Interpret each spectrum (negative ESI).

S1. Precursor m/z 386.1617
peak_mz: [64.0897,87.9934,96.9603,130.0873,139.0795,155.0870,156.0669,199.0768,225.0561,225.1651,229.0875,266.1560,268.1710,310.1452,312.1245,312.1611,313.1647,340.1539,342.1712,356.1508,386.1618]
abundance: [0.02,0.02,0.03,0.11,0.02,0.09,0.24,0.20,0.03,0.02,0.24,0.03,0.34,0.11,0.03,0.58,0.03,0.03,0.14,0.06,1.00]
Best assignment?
Ion formula probably C21H24NO6-. Estimated probability 0.79. Observed at 585 s. Collision energy 30.
Peak assignments: m/z 386.1618 precursor | m/z 356.1508 C20H22NO5- (CH2O lost) | m/z 342.1712 C20H24NO4- (CO2 lost) | m/z 312.1611 C19H22NO3- (C2H2O3 lost) | m/z 312.1245 C18H18NO4- (C3H6O2 lost) | m/z 310.1452 C19H20NO3- (C2H4O3 lost) | m/z 268.1710 C18H22NO- (C3H2O5 lost) | m/z 229.0875 C14H13O3- (C7H11NO3 lost) | m/z 225.0561 C14H9O3- (C7H15NO3 lost) | m/z 199.0768 C13H11O2- (C8H13NO4 lost) | m/z 156.0669 C7H10NO3- | m/z 155.0870 C12H11- | m/z 130.0873 C6H12NO2-

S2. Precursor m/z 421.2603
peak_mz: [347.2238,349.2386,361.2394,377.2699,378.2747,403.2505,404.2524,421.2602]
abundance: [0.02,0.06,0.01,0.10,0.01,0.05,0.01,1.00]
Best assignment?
Ion formula C24H37O6-; adduct and structure open. Estimated probability 1.00. Observed at 618 s. Collision energy 30.
Peak assignments: m/z 421.2602 precursor | m/z 377.2699 C23H37O4- (CO2 lost) | m/z 361.2394 C22H33O4- (C2H4O2 lost) | m/z 349.2386 C21H33O4- (C3H4O2 lost) | m/z 347.2238 C21H31O4- (C3H6O2 lost)

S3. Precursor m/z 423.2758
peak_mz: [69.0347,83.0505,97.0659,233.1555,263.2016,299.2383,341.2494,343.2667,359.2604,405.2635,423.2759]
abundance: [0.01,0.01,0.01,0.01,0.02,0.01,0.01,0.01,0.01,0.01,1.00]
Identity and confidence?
Ion formula C24H39O6-; adduct and structure open. Class: Steroids and steroid derivatives. Estimated probability 1.00. Observed at 594 s. Collision energy 30.
Peak assignments: m/z 423.2759 precursor | m/z 405.2635 C24H37O5- (H2O lost) | m/z 341.2494 C23H33O2- (CH6O4 lost) | m/z 299.2383 C21H31O- (C3H8O5 lost) | m/z 263.2016 C17H27O2- (C7H12O4 lost) | m/z 233.1555 C15H21O2- (C9H18O4 lost) | m/z 97.0659 C6H9O- | m/z 83.0505 C5H7O- | m/z 69.0347 C4H5O-

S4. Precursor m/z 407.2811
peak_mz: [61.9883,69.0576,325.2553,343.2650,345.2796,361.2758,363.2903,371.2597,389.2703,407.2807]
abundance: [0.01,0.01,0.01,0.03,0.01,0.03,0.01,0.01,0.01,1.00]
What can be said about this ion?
Ion formula C24H39O5-; adduct and structure open. Estimated probability 1.00. Observed at 606 s. Collision energy 30.
Peak assignments: m/z 407.2807 precursor | m/z 389.2703 C24H37O4- (H2O lost) | m/z 371.2597 C24H35O3- (2 H2O lost) | m/z 363.2903 C23H39O3- (CO2 lost) | m/z 361.2758 C23H37O3- (CH2O2 lost) | m/z 345.2796 C23H37O2- (CH2O3 lost) | m/z 343.2650 C23H35O2- (CH2O2 + H2O lost)

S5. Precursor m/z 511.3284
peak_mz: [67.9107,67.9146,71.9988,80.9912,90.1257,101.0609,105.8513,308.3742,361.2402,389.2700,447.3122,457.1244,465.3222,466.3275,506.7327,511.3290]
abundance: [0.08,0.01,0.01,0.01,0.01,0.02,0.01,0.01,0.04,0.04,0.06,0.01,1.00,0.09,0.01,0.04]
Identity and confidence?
Ion formula C28H47O8-; adduct and structure open. Class: Steroids and steroid derivatives. Estimated probability 1.00. Observed at 617 s. Collision energy 30.
Peak assignments: m/z 511.3290 precursor | m/z 465.3222 C27H45O6- (CH2O2 lost) | m/z 447.3122 C27H43O5- (CH2O2 + H2O lost) | m/z 389.2700 C24H37O4- (C4H10O4 lost)

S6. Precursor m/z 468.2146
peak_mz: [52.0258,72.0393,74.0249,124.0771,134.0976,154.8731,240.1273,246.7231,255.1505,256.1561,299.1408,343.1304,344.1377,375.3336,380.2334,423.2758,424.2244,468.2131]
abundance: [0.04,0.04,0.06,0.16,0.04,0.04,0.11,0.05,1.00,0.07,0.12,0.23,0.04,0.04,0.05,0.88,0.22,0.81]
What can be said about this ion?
Likely formula C25H31N3O6 ([M-H]-, ion C25H30N3O6-). Estimated probability 0.96. Observed at 596 s. Collision energy 30.
Peak assignments: m/z 468.2131 precursor | m/z 424.2244 C24H30N3O4- (CO2 lost) | m/z 380.2334 C23H30N3O2- (C2O4 lost) | m/z 343.1304 C18H19N2O5- (C7H11NO lost) | m/z 299.1408 C17H19N2O3- (C8H11NO3 lost) | m/z 255.1505 C16H19N2O- | m/z 240.1273 C15H16N2O-• | m/z 124.0771 C7H10NO- | m/z 74.0249 C2H4NO2-

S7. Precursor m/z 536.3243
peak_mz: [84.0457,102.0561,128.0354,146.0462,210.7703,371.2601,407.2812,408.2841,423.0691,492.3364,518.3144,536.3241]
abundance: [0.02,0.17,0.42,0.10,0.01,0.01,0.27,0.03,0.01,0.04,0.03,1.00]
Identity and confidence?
Ion formula C29H46NO8-; adduct and structure open. Estimated probability 1.00. Observed at 581 s. Collision energy 30.
Peak assignments: m/z 536.3241 precursor | m/z 407.2812 C24H39O5- (C5H7NO3 lost) | m/z 146.0462 C5H8NO4- | m/z 128.0354 C5H6NO3- | m/z 102.0561 C4H8NO2-

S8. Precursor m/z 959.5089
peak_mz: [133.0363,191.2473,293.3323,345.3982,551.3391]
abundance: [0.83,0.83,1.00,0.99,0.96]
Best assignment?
Unassigned. Observed at 613 s. Collision energy 30.

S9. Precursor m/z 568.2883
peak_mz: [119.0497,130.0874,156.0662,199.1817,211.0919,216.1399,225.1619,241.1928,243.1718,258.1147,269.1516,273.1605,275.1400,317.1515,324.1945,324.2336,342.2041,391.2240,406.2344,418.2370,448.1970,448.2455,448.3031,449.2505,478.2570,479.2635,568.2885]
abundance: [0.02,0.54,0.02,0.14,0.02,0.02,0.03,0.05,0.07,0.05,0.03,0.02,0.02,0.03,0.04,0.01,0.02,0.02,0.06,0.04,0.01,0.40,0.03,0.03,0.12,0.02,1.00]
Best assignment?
Likely formula C27H43N3O10 ([M-H]-, ion C27H42N3O10-). Estimated probability 0.97. Observed at 590 s. Collision energy 30.
Peak assignments: m/z 568.2885 precursor | m/z 448.2455 C23H34N3O6- (C4H8O4 lost) | m/z 406.2344 C21H32N3O5- (C6H10O5 lost) | m/z 317.1515 C17H21N2O4- | m/z 243.1718 C12H23N2O3- | m/z 241.1928 C13H25N2O2- | m/z 199.1817 C11H23N2O- | m/z 130.0874 C6H12NO2-

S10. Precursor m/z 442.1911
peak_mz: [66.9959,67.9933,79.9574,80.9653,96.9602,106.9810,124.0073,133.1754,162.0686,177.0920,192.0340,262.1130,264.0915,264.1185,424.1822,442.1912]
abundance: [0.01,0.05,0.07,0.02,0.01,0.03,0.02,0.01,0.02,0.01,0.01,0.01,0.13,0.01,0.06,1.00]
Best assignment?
Likely formula C21H33NO7S ([M-H]-, ion C21H32NO7S-). Estimated probability 0.97. Observed at 593 s. Collision energy 30.
Peak assignments: m/z 442.1912 precursor | m/z 264.0915 C10H18NO5S- (C11H14O2 lost) | m/z 192.0340 C6H10NO4S- | m/z 177.0920 C11H13O2- | m/z 162.0686 C10H10O2-• | m/z 124.0073 C2H6NO3S- | m/z 106.9810 C2H3O3S- | m/z 96.9602 HO4S- | m/z 80.9653 HO3S-

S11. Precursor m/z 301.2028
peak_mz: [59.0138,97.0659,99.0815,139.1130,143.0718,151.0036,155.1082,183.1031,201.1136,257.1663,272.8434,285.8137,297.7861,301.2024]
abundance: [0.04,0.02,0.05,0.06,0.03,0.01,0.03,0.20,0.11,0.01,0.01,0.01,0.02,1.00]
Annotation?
Ion formula C16H29O5-; adduct and structure open. Estimated probability 1.00. Observed at 583 s. Collision energy 30.
Peak assignments: m/z 301.2024 precursor | m/z 201.1136 C10H17O4- (C6H12O lost) | m/z 183.1031 C10H15O3- (C6H14O2 lost) | m/z 155.1082 C9H15O2- (C7H14O3 lost) | m/z 143.0718 C7H11O3- (C9H18O2 lost) | m/z 139.1130 C9H15O- (C7H14O4 lost) | m/z 99.0815 C6H11O- | m/z 97.0659 C6H9O- | m/z 59.0138 C2H3O2-

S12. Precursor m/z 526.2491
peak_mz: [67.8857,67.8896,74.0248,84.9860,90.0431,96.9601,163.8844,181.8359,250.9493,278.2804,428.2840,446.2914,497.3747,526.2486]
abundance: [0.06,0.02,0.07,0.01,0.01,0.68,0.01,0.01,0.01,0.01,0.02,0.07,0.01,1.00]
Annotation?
Likely formula C26H41NO8S ([M-H]-, ion C26H40NO8S-). Estimated probability 0.97. Observed at 614 s. Collision energy 30.
Peak assignments: m/z 526.2486 precursor | m/z 446.2914 C26H40NO5- (SO3 lost) | m/z 96.9601 HO4S- | m/z 74.0248 C2H4NO2-
Possible structures for C26H41NO8S [M-H]- (probability): CC(CCC(=O)NCC(=O)O)C1CCC2C3C(O)C=C4CC(OS(=O)(=O)O)CCC4(C)C3CCC12C: 0.23 | not listed: 0.77

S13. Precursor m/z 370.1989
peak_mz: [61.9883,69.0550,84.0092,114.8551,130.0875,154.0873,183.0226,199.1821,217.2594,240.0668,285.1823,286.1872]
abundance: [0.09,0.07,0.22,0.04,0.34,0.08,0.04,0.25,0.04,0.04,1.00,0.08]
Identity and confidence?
Formula only (level 4): C17H29N3O6, [M-H]-. Observed at 590 s. Collision energy 30.
Peak assignments: m/z 285.1823 C14H25N2O4- (C3H3NO2 lost) | m/z 199.1821 C11H23N2O- (C6H5NO5 lost) | m/z 154.0873 C8H12NO2- | m/z 130.0875 C6H12NO2- | m/z 84.0092 C3H2NO2-

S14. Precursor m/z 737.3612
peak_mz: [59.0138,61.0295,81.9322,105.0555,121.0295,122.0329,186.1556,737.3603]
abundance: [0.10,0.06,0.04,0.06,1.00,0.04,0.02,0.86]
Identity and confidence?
Level 4: C34H57O17-. Observed at 587 s. Collision energy 30.
Peak assignments: m/z 737.3603 precursor | m/z 121.0295 C7H5O2- | m/z 105.0555 C4H9O3- | m/z 61.0295 C2H5O2- | m/z 59.0138 C2H3O2-

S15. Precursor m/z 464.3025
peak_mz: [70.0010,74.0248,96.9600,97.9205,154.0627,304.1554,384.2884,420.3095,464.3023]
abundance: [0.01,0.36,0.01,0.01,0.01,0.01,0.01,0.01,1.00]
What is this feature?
glycocholic acid, CC(CCC(=O)NCC(=O)O)C1CCC2C3C(O)CC4CC(O)CCC4(C)C3CC(O)C12C or a close isomer (C26H43NO6, [M-H]-). Estimated probability 0.94. Observed at 589 s. Collision energy 30.
Peak assignments: m/z 464.3023 precursor | m/z 74.0248 C2H4NO2-
Possible structures for C26H43NO6 [M-H]- (probability): glycocholic acid, CC(CCC(=O)NCC(=O)O)C1CCC2C3C(O)CC4CC(O)CCC4(C)C3CC(O)C12C: 0.26 | glycohyocholic acid, CC(CCC(=O)NCC(=O)O)C1CCC2C3C(O)C(O)C4CC(O)CCC4(C)C3CCC12C: 0.17 | CC(CCC(=O)NCC(=O)O)C1CCC2C3CC(O)C4CC(O)CCC4(C)C3CC(O)C12C: 0.11 | CC(CCC(=O)NCC(=O)O)C1CCC2C3(O)CCC4CC(O)CCC4(C)C3CC(O)C12C: 0.09 | not listed: 0.37

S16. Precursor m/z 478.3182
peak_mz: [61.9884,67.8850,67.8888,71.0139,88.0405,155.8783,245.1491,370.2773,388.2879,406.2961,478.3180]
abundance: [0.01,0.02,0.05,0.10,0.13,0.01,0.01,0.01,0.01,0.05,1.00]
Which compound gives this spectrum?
Ion formula C27H44NO6-; adduct and structure open. Estimated probability 1.00. Observed at 593 s. Collision energy 30.
Peak assignments: m/z 478.3180 precursor | m/z 406.2961 C24H40NO4- (C3H4O2 lost) | m/z 88.0405 C3H6NO2- | m/z 71.0139 C3H3O2-

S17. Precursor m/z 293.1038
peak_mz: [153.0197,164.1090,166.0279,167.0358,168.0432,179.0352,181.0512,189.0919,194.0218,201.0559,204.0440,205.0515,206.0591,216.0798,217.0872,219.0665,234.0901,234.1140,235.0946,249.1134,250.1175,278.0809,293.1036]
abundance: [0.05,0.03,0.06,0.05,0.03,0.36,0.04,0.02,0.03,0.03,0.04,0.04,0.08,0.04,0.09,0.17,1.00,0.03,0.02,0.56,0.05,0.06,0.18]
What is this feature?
Ion formula C15H17O6-; adduct and structure open. Estimated probability 0.94. Observed at 622 s. Collision energy 30.
Peak assignments: m/z 293.1036 precursor | m/z 249.1134 C14H17O4- (CO2 lost) | m/z 234.0901 C13H14O4-• | m/z 219.0665 C12H11O4- (C3H6O2 lost) | m/z 217.0872 C13H13O3- (C2H4O3 lost) | m/z 205.0515 C11H9O4- (C4H8O2 lost) | m/z 181.0512 C9H9O4- (C6H8O2 lost) | m/z 179.0352 C9H7O4- (C6H10O2 lost) | m/z 167.0358 C8H7O4- (C7H10O2 lost) | m/z 153.0197 C7H5O4- (C8H12O2 lost)

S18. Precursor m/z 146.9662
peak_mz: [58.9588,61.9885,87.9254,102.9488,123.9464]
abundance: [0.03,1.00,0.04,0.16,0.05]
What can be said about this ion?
No confident match or formula. Observed at 622 s. Collision energy 30.

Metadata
Instrument: Thermo Scientific Q Exactive Plus
